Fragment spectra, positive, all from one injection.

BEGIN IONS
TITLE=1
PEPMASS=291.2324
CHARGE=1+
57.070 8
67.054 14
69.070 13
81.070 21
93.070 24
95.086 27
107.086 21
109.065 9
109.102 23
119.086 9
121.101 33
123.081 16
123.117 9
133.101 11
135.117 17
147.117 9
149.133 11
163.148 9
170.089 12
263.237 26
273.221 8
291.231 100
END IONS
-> The ion is C19H31O2+. Observed at 10.3 min.
Annotated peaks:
- 291.231 C19H31O2+ (precursor)
- 273.221 C19H29O+ (loss of H2O)
- 263.237 C18H31O+ (loss of CO)
- 163.148 C12H19+
- 149.133 C11H17+
- 147.117 C11H15+
- 135.117 C10H15+
- 133.101 C10H13+
- 123.117 C9H15+
- 121.101 C9H13+
- 119.086 C9H11+
- 109.102 C8H13+
- 109.065 C7H9O+
- 107.086 C8H11+
- 95.086 C7H11+
- 93.070 C7H9+
- 81.070 C6H9+
- 69.070 C5H9+
- 67.054 C5H7+
- 57.070 C4H9+

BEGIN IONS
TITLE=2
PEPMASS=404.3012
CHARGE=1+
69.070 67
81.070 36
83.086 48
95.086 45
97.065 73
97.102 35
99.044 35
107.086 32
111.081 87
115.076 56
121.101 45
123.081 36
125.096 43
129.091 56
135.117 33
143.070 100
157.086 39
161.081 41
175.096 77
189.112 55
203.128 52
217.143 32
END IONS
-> Likely formula C21H38O6 ([M+NH4]+, ion C21H42NO6+). Observed at 10.4 min.
Annotated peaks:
- 217.143 C11H21O4+
- 203.128 C10H19O4+
- 189.112 C9H17O4+
- 175.096 C8H15O4+
- 161.081 C7H13O4+
- 157.086 C8H13O3+
- 143.070 C7H11O3+
- 135.117 C10H15+
- 129.091 C7H13O2+
- 125.096 C8H13O+
- 121.101 C9H13+
- 115.076 C6H11O2+
- 111.081 C7H11O+
- 107.086 C8H11+
- 99.044 C5H7O2+
- 97.102 C7H13+
- 97.065 C6H9O+
- 95.086 C7H11+
- 83.086 C6H11+
- 81.070 C6H9+
- 69.070 C5H9+

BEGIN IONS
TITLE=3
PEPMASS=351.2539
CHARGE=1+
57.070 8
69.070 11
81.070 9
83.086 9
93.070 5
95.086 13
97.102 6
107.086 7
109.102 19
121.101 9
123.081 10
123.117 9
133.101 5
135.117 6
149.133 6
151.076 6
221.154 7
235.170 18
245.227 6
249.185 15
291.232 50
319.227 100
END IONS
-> Likely formula C21H34O4 ([M+H]+, ion C21H35O4+). Observed at 10.4 min.
Annotated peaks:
- 319.227 C20H31O3+ (loss of CH4O)
- 291.232 C19H31O2+ (loss of C2H4O2)
- 249.185 C16H25O2+
- 245.227 C18H29+
- 235.170 C15H23O2+
- 221.154 C14H21O2+
- 151.076 C9H11O2+
- 149.133 C11H17+
- 135.117 C10H15+
- 133.101 C10H13+
- 123.117 C9H15+
- 121.101 C9H13+
- 109.102 C8H13+
- 107.086 C8H11+
- 97.102 C7H13+
- 95.086 C7H11+
- 93.070 C7H9+
- 83.086 C6H11+
- 81.070 C6H9+
- 69.070 C5H9+
- 57.070 C4H9+

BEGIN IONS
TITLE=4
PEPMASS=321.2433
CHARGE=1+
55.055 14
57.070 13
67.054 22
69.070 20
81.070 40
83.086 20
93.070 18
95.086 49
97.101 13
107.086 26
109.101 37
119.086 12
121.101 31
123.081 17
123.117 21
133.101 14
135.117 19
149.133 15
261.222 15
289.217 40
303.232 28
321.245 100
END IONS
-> The ion is C20H33O3+. Observed at 10.4 min.
Annotated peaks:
- 321.245 C20H33O3+ (precursor)
- 303.232 C20H31O2+ (loss of H2O)
- 289.217 C19H29O2+ (loss of CH4O)
- 261.222 C18H29O+ (loss of C2H4O2)
- 149.133 C11H17+
- 135.117 C10H15+
- 133.101 C10H13+
- 123.117 C9H15+
- 121.101 C9H13+
- 119.086 C9H11+
- 109.101 C8H13+
- 107.086 C8H11+
- 97.101 C7H13+
- 95.086 C7H11+
- 93.070 C7H9+
- 83.086 C6H11+
- 81.070 C6H9+
- 69.070 C5H9+
- 67.054 C5H7+
- 57.070 C4H9+
- 55.055 C4H7+

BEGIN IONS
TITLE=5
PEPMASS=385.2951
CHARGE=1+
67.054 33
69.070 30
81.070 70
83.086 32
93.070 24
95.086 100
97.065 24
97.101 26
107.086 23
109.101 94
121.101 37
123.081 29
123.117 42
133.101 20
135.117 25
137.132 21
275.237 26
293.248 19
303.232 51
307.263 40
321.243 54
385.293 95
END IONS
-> Best ion formula, uncertain: C22H41O5+. Observed at 10.4 min.
Annotated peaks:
- 385.293 C22H41O5+ (precursor)
- 321.243 C20H33O3+ (loss of C2H8O2)
- 307.263 C20H35O2+ (loss of C2H6O3)
- 303.232 C20H31O2+ (loss of C2H10O3)
- 293.248 C19H33O2+ (loss of C3H8O3)
- 275.237 C19H31O+
- 137.132 C10H17+
- 135.117 C10H15+
- 133.101 C10H13+
- 123.117 C9H15+
- 121.101 C9H13+
- 109.101 C8H13+
- 107.086 C8H11+
- 97.101 C7H13+
- 97.065 C6H9O+
- 95.086 C7H11+
- 93.070 C7H9+
- 83.086 C6H11+
- 81.070 C6H9+
- 69.070 C5H9+
- 67.054 C5H7+

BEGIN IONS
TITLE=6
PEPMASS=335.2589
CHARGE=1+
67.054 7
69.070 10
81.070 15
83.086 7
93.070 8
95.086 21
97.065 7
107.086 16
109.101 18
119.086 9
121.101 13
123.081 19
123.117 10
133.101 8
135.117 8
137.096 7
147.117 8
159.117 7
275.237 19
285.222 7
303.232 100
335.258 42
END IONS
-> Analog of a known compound (CC1=C(CCC(C)CC(=O)O)C2(C)CCCC(C)(C)C2C(=O)C1); mass difference +14.0157, +CH2. So [M+H]+ of C21H34O3. Treat the relationship as a lead only. Observed at 10.5 min.
Annotated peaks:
- 335.258 C21H35O3+ (precursor)
- 303.232 C20H31O2+ (loss of CH4O)
- 285.222 C20H29O+ (loss of CH6O2)
- 275.237 C19H31O+ (loss of C2H4O2)
- 159.117 C12H15+
- 147.117 C11H15+
- 137.096 C9H13O+
- 135.117 C10H15+
- 133.101 C10H13+
- 123.117 C9H15+
- 121.101 C9H13+
- 119.086 C9H11+
- 109.101 C8H13+
- 107.086 C8H11+
- 97.065 C6H9O+
- 95.086 C7H11+
- 93.070 C7H9+
- 83.086 C6H11+
- 81.070 C6H9+

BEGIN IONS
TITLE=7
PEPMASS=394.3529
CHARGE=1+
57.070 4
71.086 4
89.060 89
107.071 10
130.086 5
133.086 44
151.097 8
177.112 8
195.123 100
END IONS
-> Likely formula C21H44O5 ([M+NH4]+, ion C21H48NO5+). Class: Organooxygen compounds. Observed at 10.5 min.
Annotated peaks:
- 195.123 C8H19O5+
- 151.097 C6H15O4+
- 107.071 C4H11O3+
- 57.070 C4H9+
Ranked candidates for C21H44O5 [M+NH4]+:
- 0.13 2-[2-[2-(2-tridecoxyethoxy)ethoxy]ethoxy]ethanol, CCCCCCCCCCCCCOCCOCCOCCOCCO
- 0.06 2-[2-[2-(2-tridecan-7-yloxyethoxy)ethoxy]ethoxy]ethanol, CCCCCCC(CCCCCC)OCCOCCOCCOCCO
- 0.04 CCCCCCCCCCCC(C)OCCOCCOCCOCCO (in silico)
- 0.77 other

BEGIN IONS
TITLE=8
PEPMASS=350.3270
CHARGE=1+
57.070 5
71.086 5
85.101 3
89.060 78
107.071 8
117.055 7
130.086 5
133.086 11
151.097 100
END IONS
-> Likely formula C19H40O4 ([M+NH4]+, ion C19H44NO4+). Class: Organooxygen compounds. Observed at 10.5 min.
Annotated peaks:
- 151.097 C6H15O4+
- 117.055 C5H9O3+
- 107.071 C4H11O3+
- 71.086 C5H11+
- 57.070 C4H9+
Ranked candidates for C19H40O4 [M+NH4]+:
- 0.50 2-[2-(2-tridecoxyethoxy)ethoxy]ethanol, CCCCCCCCCCCCCOCCOCCOCCO
- 0.09 2-[2-(2-tridecan-2-yloxyethoxy)ethoxy]ethanol, CCCCCCCCCCCC(C)OCCOCCOCCO
- 0.41 other

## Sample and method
Listed for the study as a whole: environmental samples, Synechococcus
Instrument: Q Exactive
Study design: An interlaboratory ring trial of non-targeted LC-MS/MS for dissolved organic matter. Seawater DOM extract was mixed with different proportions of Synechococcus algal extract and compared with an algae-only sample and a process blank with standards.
Method: positive mode, Q Exactive, MS2 DDA
Material: marine DOM extract with 5 ug/mL algae extract added
Project: DOM LCMS Interlab Ring Trial - Lab 2
Tags: Interlab DOM LCMS ring trial
